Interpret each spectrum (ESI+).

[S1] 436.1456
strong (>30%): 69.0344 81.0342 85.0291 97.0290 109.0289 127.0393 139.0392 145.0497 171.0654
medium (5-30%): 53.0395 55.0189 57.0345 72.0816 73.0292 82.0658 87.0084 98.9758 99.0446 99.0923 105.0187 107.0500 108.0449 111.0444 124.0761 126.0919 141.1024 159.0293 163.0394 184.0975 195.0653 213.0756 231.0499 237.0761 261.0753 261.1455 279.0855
Ion C17H26NO12+, likely [M+NH4]+ of C17H22O12; structure open. Likely class: Organooxygen compounds. Collision energy 27.5.
Ranked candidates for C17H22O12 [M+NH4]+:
- COc1cc(OC2OC(COC(=O)CC(=O)O)C(O)C(O)C2O)cc(OC)c1O (in silico) 20%
- other 80%
Peaks:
- 261.0753: C14H13O5+ (C3H13NO7 lost)
- 237.0761: C12H13O5+ (C5H13NO7 lost)
- 231.0499: C9H11O7+
- 213.0756: C10H13O5+
- 195.0653: C10H11O4+
- 184.0975: C9H14NO3+
- 171.0654: C8H11O4+
- 163.0394: C9H7O3+
- 159.0293: C6H7O5+
- 145.0497: C6H9O4+
- 139.0392: C7H7O3+
- 127.0393: C6H7O3+
- 111.0444: C6H7O2+
- 109.0289: C6H5O2+
- 107.0500: C7H7O+
- 105.0187: C3H5O4+
- 99.0446: C5H7O2+
- 97.0290: C5H5O2+
- 87.0084: C3H3O3+
- 85.0291: C4H5O2+
- 81.0342: C5H5O+
- 73.0292: C3H5O2+
- 69.0344: C4H5O+
- 57.0345: C3H5O+
- 55.0189: C3H3O+
- 53.0395: C4H5+

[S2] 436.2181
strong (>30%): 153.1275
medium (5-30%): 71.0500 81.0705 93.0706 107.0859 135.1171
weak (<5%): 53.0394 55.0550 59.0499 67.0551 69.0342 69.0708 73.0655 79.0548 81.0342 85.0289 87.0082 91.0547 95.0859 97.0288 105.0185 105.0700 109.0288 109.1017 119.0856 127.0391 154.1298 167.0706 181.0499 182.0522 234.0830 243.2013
Ion C19H34NO10+, likely [M+NH4]+ of C19H30O10; structure open. Collision energy 27.5.
Peaks:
- 153.1275: C10H17O+
- 135.1171: C10H15+
- 127.0391: C6H7O3+
- 107.0859: C8H11+
- 95.0859: C7H11+
- 93.0706: C7H9+
- 85.0289: C4H5O2+
- 81.0705: C6H9+
- 79.0548: C6H7+
- 71.0500: C4H7O+

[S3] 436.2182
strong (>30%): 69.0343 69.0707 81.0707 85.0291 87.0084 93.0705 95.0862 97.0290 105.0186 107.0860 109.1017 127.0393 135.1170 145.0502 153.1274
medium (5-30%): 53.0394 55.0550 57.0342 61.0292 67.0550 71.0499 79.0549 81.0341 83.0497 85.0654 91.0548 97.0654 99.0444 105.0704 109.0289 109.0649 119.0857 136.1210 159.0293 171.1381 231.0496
Ion C19H34NO10+, likely [M+NH4]+ of C19H30O10; structure open. Likely class: Prenol lipids. Collision energy 27.5.
Ranked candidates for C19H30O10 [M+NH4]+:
- CC(C)C1=CC(OC2OC(COC(=O)CC(=O)O)C(O)C(O)C2O)C(C)(O)CC1 9%
- CC(C)C1=C(OC2OC(COC(=O)CC(=O)O)C(O)C(O)C2O)CC(C)(O)CC1 6%
- other 85%
Peaks:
- 231.0496: C9H11O7+
- 171.1381: C10H19O2+
- 159.0293: C6H7O5+
- 153.1274: C10H17O+
- 145.0502: C6H9O4+
- 135.1170: C10H15+
- 127.0393: C6H7O3+
- 119.0857: C9H11+
- 109.1017: C8H13+
- 109.0649: C7H9O+
- 109.0289: C6H5O2+
- 107.0860: C8H11+
- 105.0704: C8H9+
- 105.0186: C3H5O4+
- 99.0444: C5H7O2+
- 97.0654: C6H9O+
- 97.0290: C5H5O2+
- 95.0862: C7H11+
- 93.0705: C7H9+
- 91.0548: C7H7+
- 87.0084: C3H3O3+
- 85.0654: C5H9O+
- 85.0291: C4H5O2+
- 83.0497: C5H7O+
- 81.0707: C6H9+
- 81.0341: C5H5O+
- 79.0549: C6H7+
- 71.0499: C4H7O+
- 69.0707: C5H9+
- 69.0343: C4H5O+
- 67.0550: C5H7+
- 61.0292: C2H5O2+
- 57.0342: C3H5O+
- 55.0550: C4H7+
- 53.0394: C4H5+

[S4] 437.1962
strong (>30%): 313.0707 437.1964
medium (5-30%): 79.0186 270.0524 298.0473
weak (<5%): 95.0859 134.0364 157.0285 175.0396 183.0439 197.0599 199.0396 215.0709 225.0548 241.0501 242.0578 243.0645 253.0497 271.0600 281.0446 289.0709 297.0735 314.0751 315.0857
Tentative composition C26H29O6+. Likely class: Flavonoids. Collision energy 27.5.
Peaks:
- 437.1964: C26H29O6+ (precursor)
- 313.0707: C17H13O6+ (C9H16 lost)
- 298.0473: C16H10O6+•
- 79.0186: C5H3O+

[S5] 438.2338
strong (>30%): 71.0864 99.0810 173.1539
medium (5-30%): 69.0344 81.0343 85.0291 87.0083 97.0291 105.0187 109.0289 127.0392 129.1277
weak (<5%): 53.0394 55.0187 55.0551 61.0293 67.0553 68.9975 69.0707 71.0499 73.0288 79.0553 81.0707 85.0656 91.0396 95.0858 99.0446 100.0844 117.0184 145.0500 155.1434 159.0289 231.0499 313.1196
Ion C19H36NO10+, likely [M+NH4]+ of C19H32O10; structure open. Collision energy 27.5.
Peaks:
- 173.1539: C10H21O2+
- 145.0500: C6H9O4+
- 129.1277: C8H17O+
- 127.0392: C6H7O3+
- 109.0289: C6H5O2+
- 105.0187: C3H5O4+
- 99.0810: C6H11O+
- 97.0291: C5H5O2+
- 87.0083: C3H3O3+
- 85.0291: C4H5O2+
- 81.0343: C5H5O+
- 71.0864: C5H11+
- 69.0707: C5H9+
- 69.0344: C4H5O+

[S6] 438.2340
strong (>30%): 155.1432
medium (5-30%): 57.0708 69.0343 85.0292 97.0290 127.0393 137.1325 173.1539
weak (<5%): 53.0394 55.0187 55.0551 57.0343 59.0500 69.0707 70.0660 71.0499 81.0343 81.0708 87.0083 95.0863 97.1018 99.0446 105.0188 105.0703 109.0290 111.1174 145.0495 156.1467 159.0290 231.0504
Ion C19H36NO10+, likely [M+NH4]+ of C19H32O10; structure open. Collision energy 27.5.
Peaks:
- 173.1539: C10H21O2+
- 155.1432: C10H19O+
- 137.1325: C10H17+
- 127.0393: C6H7O3+
- 109.0290: C6H5O2+
- 105.0188: C3H5O4+
- 97.0290: C5H5O2+
- 87.0083: C3H3O3+
- 85.0292: C4H5O2+
- 81.0343: C5H5O+
- 69.0343: C4H5O+
- 57.0708: C4H9+

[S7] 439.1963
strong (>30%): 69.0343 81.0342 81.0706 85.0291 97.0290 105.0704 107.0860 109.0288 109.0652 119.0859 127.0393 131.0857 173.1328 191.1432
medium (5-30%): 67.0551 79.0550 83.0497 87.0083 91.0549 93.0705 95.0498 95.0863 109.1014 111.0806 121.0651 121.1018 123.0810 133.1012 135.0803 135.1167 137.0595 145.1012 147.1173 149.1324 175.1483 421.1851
The ion is C22H31O9+. Collision energy 27.5.
Peaks:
- 421.1851: C22H29O8+ (H2O lost)
- 191.1432: C13H19O+
- 175.1483: C13H19+
- 173.1328: C13H17+
- 149.1324: C11H17+
- 147.1173: C11H15+
- 145.1012: C11H13+
- 137.0595: C8H9O2+
- 135.1167: C10H15+
- 135.0803: C9H11O+
- 133.1012: C10H13+
- 131.0857: C10H11+
- 127.0393: C6H7O3+
- 123.0810: C8H11O+
- 121.1018: C9H13+
- 121.0651: C8H9O+
- 119.0859: C9H11+
- 111.0806: C7H11O+
- 109.1014: C8H13+
- 109.0652: C7H9O+
- 109.0288: C6H5O2+
- 107.0860: C8H11+
- 105.0704: C8H9+
- 97.0290: C5H5O2+
- 95.0863: C7H11+
- 95.0498: C6H7O+
- 93.0705: C7H9+
- 91.0549: C7H7+
- 87.0083: C3H3O3+
- 85.0291: C4H5O2+
- 83.0497: C5H7O+
- 81.0706: C6H9+
- 81.0342: C5H5O+
- 79.0550: C6H7+
- 69.0343: C4H5O+
- 67.0551: C5H7+

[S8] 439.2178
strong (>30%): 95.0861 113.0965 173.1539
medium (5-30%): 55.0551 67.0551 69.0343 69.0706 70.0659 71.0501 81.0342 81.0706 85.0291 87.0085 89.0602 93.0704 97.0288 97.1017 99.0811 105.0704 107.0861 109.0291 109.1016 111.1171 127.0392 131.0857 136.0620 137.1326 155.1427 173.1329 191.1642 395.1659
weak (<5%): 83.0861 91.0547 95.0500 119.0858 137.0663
Ion C19H35O11+, likely [M+H]+ of C19H34O11; structure open. Collision energy 27.5.
Peaks:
- 191.1642: C10H23O3+
- 173.1539: C10H21O2+
- 173.1329: C13H17+
- 155.1427: C10H19O+
- 137.1326: C10H17+
- 131.0857: C10H11+
- 127.0392: C6H7O3+
- 119.0858: C9H11+
- 113.0965: C7H13O+
- 111.1171: C8H15+
- 109.1016: C8H13+
- 109.0291: C6H5O2+
- 107.0861: C8H11+
- 105.0704: C8H9+
- 99.0811: C6H11O+
- 97.1017: C7H13+
- 97.0288: C5H5O2+
- 95.0861: C7H11+
- 95.0500: C6H7O+
- 93.0704: C7H9+
- 91.0547: C7H7+
- 89.0602: C4H9O2+
- 87.0085: C3H3O3+
- 85.0291: C4H5O2+
- 83.0861: C6H11+
- 81.0706: C6H9+
- 81.0342: C5H5O+
- 71.0501: C4H7O+
- 69.0706: C5H9+
- 69.0343: C4H5O+
- 67.0551: C5H7+
- 55.0551: C4H7+

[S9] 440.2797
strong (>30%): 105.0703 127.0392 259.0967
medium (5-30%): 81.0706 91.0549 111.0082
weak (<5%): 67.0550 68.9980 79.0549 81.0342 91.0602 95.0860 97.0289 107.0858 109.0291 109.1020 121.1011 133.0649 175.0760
Tentative composition C27H38NO4+. Collision energy 27.5.
Peaks:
- 259.0967: C15H15O4+ (C12H23N lost)
- 175.0760: C11H11O2+
- 133.0649: C9H9O+
- 127.0392: C6H7O3+
- 111.0082: C5H3O3+
- 105.0703: C8H9+
- 91.0549: C7H7+
- 81.0706: C6H9+

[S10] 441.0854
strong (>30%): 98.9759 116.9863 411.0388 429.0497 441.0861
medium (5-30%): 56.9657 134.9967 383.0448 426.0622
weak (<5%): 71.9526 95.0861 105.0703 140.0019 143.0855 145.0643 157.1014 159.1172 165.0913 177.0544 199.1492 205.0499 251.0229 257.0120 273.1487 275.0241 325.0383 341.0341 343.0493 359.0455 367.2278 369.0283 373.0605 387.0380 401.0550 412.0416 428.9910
No annotation. Collision energy 27.5.

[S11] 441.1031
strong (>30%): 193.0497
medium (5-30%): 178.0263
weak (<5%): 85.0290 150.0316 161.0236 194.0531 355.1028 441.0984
Ion C19H21O12+, likely [M+H]+ of C19H20O12; structure open. Collision energy 27.5.
Peaks:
- 441.0984: C19H21O12+ (precursor)
- 193.0497: C10H9O4+
- 178.0263: C9H6O4+•

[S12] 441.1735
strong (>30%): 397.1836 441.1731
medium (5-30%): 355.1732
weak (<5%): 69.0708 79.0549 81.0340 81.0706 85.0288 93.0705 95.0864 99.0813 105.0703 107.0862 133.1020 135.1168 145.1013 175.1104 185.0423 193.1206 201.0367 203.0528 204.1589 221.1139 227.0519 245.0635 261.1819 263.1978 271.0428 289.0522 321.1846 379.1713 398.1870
Ion C19H30NaO10+, likely [M+Na]+ of C19H30O10; structure open. Collision energy 27.5.
Peaks:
- 441.1731: C19H30NaO10+ (precursor)
- 397.1836: C18H30NaO8+ (CO2 lost)
- 355.1732: C16H28NaO7+ (C3H2O3 lost)
- 263.1978: C15H28NaO2+ (C4H2O8 lost)
- 245.0635: C8H14NaO7+ (C11H16O3 lost)
- 203.0528: C6H12NaO6+
- 201.0367: C6H10NaO6+
- 193.1206: C10H18NaO2+
- 107.0862: C8H11+
- 93.0705: C7H9+
- 81.0706: C6H9+

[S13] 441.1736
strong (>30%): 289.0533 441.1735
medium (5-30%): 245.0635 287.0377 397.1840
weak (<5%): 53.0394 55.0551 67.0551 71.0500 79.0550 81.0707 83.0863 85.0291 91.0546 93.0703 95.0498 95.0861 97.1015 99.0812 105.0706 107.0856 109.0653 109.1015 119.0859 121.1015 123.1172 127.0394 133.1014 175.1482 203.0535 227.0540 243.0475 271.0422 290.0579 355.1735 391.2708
Ion C19H30NaO10+, likely [M+Na]+ of C19H30O10; structure open. Collision energy 27.5.
Ranked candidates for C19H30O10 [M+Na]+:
- CC(C)C1=CC(OC2OC(COC(=O)CC(=O)O)C(O)C(O)C2O)C(C)(O)CC1 13%
- C=CC(C)(CCC=C(C)CO)OC1OC(COC(=O)CC(=O)O)C(O)C(O)C1O (in silico) 3%
- other 84%
Peaks:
- 441.1735: C19H30NaO10+ (precursor)
- 397.1840: C18H30NaO8+ (CO2 lost)
- 289.0533: C9H14NaO9+ (C10H16O lost)
- 287.0377: C9H12NaO9+ (C10H18O lost)
- 245.0635: C8H14NaO7+ (C11H16O3 lost)

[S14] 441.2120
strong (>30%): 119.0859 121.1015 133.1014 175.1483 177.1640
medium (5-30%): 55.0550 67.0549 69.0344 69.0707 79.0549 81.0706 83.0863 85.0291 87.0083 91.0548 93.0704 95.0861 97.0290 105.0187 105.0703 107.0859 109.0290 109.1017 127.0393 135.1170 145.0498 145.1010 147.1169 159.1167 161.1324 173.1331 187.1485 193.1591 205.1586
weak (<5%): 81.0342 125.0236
The ion is C22H33O9+. Collision energy 27.5.
Peaks:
- 205.1586: C14H21O+
- 193.1591: C13H21O+
- 187.1485: C14H19+
- 177.1640: C13H21+
- 175.1483: C13H19+
- 173.1331: C13H17+
- 161.1324: C12H17+
- 159.1167: C12H15+
- 147.1169: C11H15+
- 145.1010: C11H13+
- 145.0498: C6H9O4+
- 135.1170: C10H15+
- 133.1014: C10H13+
- 127.0393: C6H7O3+
- 125.0236: C6H5O3+
- 121.1015: C9H13+
- 119.0859: C9H11+
- 109.1017: C8H13+
- 109.0290: C6H5O2+
- 107.0859: C8H11+
- 105.0703: C8H9+
- 105.0187: C3H5O4+
- 97.0290: C5H5O2+
- 95.0861: C7H11+
- 93.0704: C7H9+
- 91.0548: C7H7+
- 87.0083: C3H3O3+
- 85.0291: C4H5O2+
- 83.0863: C6H11+
- 81.0706: C6H9+
- 81.0342: C5H5O+
- 79.0549: C6H7+
- 69.0707: C5H9+
- 69.0344: C4H5O+
- 67.0549: C5H7+
- 55.0550: C4H7+

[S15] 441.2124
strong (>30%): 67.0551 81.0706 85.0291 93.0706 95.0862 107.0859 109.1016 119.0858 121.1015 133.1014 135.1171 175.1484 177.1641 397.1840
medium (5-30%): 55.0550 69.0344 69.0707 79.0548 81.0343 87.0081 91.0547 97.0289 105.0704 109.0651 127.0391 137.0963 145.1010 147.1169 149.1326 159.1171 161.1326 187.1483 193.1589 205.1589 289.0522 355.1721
The ion is C22H33O9+. Collision energy 27.5.
Peaks:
- 205.1589: C14H21O+
- 193.1589: C13H21O+
- 187.1483: C14H19+
- 177.1641: C13H21+
- 175.1484: C13H19+
- 161.1326: C12H17+
- 159.1171: C12H15+
- 149.1326: C11H17+
- 147.1169: C11H15+
- 145.1010: C11H13+
- 137.0963: C9H13O+
- 135.1171: C10H15+
- 133.1014: C10H13+
- 127.0391: C6H7O3+
- 121.1015: C9H13+
- 119.0858: C9H11+
- 109.1016: C8H13+
- 109.0651: C7H9O+
- 107.0859: C8H11+
- 105.0704: C8H9+
- 97.0289: C5H5O2+
- 95.0862: C7H11+
- 93.0706: C7H9+
- 91.0547: C7H7+
- 87.0081: C3H3O3+
- 85.0291: C4H5O2+
- 81.0706: C6H9+
- 81.0343: C5H5O+
- 79.0548: C6H7+
- 69.0707: C5H9+
- 69.0344: C4H5O+
- 67.0551: C5H7+
- 55.0550: C4H7+

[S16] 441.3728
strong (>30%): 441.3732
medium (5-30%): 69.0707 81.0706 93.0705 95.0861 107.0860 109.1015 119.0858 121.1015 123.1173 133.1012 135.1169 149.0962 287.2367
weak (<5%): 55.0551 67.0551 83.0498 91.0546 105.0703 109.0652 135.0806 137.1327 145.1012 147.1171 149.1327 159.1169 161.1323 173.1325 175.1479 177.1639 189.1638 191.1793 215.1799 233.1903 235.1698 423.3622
Ion C30H49O2+, likely [M+H]+ of C30H48O2; structure open. Likely class: Prenol lipids. Collision energy 27.5.
Ranked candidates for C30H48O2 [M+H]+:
- allobetulone, CC1(C)CCC23CCC4(C)C(CCC5C6(C)CCC(=O)C(C)(C)C6CCC54C)C2C1OC3 8%
- Canophyllal, CC1C(=O)CCC2C1(C)CCC1C2(C)CCC2(C)C3CC(C)(C)CCC3(C=O)CCC12C 6%
- other 86%
Peaks:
- 441.3732: C30H49O2+ (precursor)
- 423.3622: C30H47O+ (H2O lost)
- 287.2367: C20H31O+ (C10H18O lost)
- 235.1698: C15H23O2+
- 233.1903: C16H25O+
- 215.1799: C16H23+
- 191.1793: C14H23+
- 189.1638: C14H21+
- 177.1639: C13H21+
- 175.1479: C13H19+
- 173.1325: C13H17+
- 161.1323: C12H17+
- 159.1169: C12H15+
- 149.1327: C11H17+
- 149.0962: C10H13O+
- 147.1171: C11H15+
- 145.1012: C11H13+
- 137.1327: C10H17+
- 135.1169: C10H15+
- 135.0806: C9H11O+
- 133.1012: C10H13+
- 123.1173: C9H15+
- 121.1015: C9H13+
- 119.0858: C9H11+
- 109.1015: C8H13+
- 109.0652: C7H9O+
- 107.0860: C8H11+
- 105.0703: C8H9+
- 95.0861: C7H11+
- 93.0705: C7H9+
- 91.0546: C7H7+
- 83.0498: C5H7O+
- 81.0706: C6H9+
- 69.0707: C5H9+
- 67.0551: C5H7+
- 55.0551: C4H7+

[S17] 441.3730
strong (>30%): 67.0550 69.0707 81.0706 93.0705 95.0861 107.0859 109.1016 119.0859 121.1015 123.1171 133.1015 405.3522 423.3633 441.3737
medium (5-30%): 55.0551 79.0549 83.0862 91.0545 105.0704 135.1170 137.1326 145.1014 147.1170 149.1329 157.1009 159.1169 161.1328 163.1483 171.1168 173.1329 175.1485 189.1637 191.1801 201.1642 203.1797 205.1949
Ion C30H49O2+, likely [M+H]+ of C30H48O2; structure open. Likely class: Prenol lipids. Collision energy 27.5.
Ranked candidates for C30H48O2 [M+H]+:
- allobetulone, CC1(C)CCC23CCC4(C)C(CCC5C6(C)CCC(=O)C(C)(C)C6CCC54C)C2C1OC3 8%
- Canophyllal, CC1C(=O)CCC2C1(C)CCC1C2(C)CCC2(C)C3CC(C)(C)CCC3(C=O)CCC12C 6%
- other 86%
Peaks:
- 441.3737: C30H49O2+ (precursor)
- 423.3633: C30H47O+ (H2O lost)
- 405.3522: C30H45+ (2 H2O lost)
- 205.1949: C15H25+
- 203.1797: C15H23+
- 201.1642: C15H21+
- 191.1801: C14H23+
- 189.1637: C14H21+
- 175.1485: C13H19+
- 173.1329: C13H17+
- 171.1168: C13H15+
- 163.1483: C12H19+
- 161.1328: C12H17+
- 159.1169: C12H15+
- 157.1009: C12H13+
- 149.1329: C11H17+
- 147.1170: C11H15+
- 145.1014: C11H13+
- 137.1326: C10H17+
- 135.1170: C10H15+
- 133.1015: C10H13+
- 123.1171: C9H15+
- 121.1015: C9H13+
- 119.0859: C9H11+
- 109.1016: C8H13+
- 107.0859: C8H11+
- 105.0704: C8H9+
- 95.0861: C7H11+
- 93.0705: C7H9+
- 91.0545: C7H7+
- 83.0862: C6H11+
- 81.0706: C6H9+
- 79.0549: C6H7+
- 69.0707: C5H9+
- 67.0550: C5H7+
- 55.0551: C4H7+

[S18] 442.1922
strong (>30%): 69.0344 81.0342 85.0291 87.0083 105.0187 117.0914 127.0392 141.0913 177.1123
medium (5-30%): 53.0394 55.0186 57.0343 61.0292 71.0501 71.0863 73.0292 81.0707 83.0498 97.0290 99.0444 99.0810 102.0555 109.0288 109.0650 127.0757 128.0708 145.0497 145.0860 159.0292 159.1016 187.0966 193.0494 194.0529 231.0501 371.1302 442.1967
Ion C17H32NO12+, likely [M+NH4]+ of C17H28O12; structure open. Collision energy 27.5.
Peaks:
- 442.1967: C17H32NO12+ (precursor)
- 231.0501: C9H11O7+
- 193.0494: C10H9O4+
- 187.0966: C9H15O4+
- 177.1123: C8H17O4+
- 159.1016: C8H15O3+
- 159.0292: C6H7O5+
- 145.0860: C7H13O3+
- 145.0497: C6H9O4+
- 141.0913: C8H13O2+
- 127.0757: C7H11O2+
- 127.0392: C6H7O3+
- 117.0914: C6H13O2+
- 109.0650: C7H9O+
- 109.0288: C6H5O2+
- 105.0187: C3H5O4+
- 99.0810: C6H11O+
- 99.0444: C5H7O2+
- 97.0290: C5H5O2+
- 87.0083: C3H3O3+
- 85.0291: C4H5O2+
- 83.0498: C5H7O+
- 81.0707: C6H9+
- 81.0342: C5H5O+
- 73.0292: C3H5O2+
- 71.0863: C5H11+
- 71.0501: C4H7O+
- 69.0344: C4H5O+
- 61.0292: C2H5O2+
- 57.0343: C3H5O+
- 55.0186: C3H3O+
- 53.0394: C4H5+

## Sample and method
Study organism: Amorpha fruticosa
Acquired on: Q Exactive
Study: Reference metabolome of Amorpha fruticosa, several tissues, redundant spectra removed
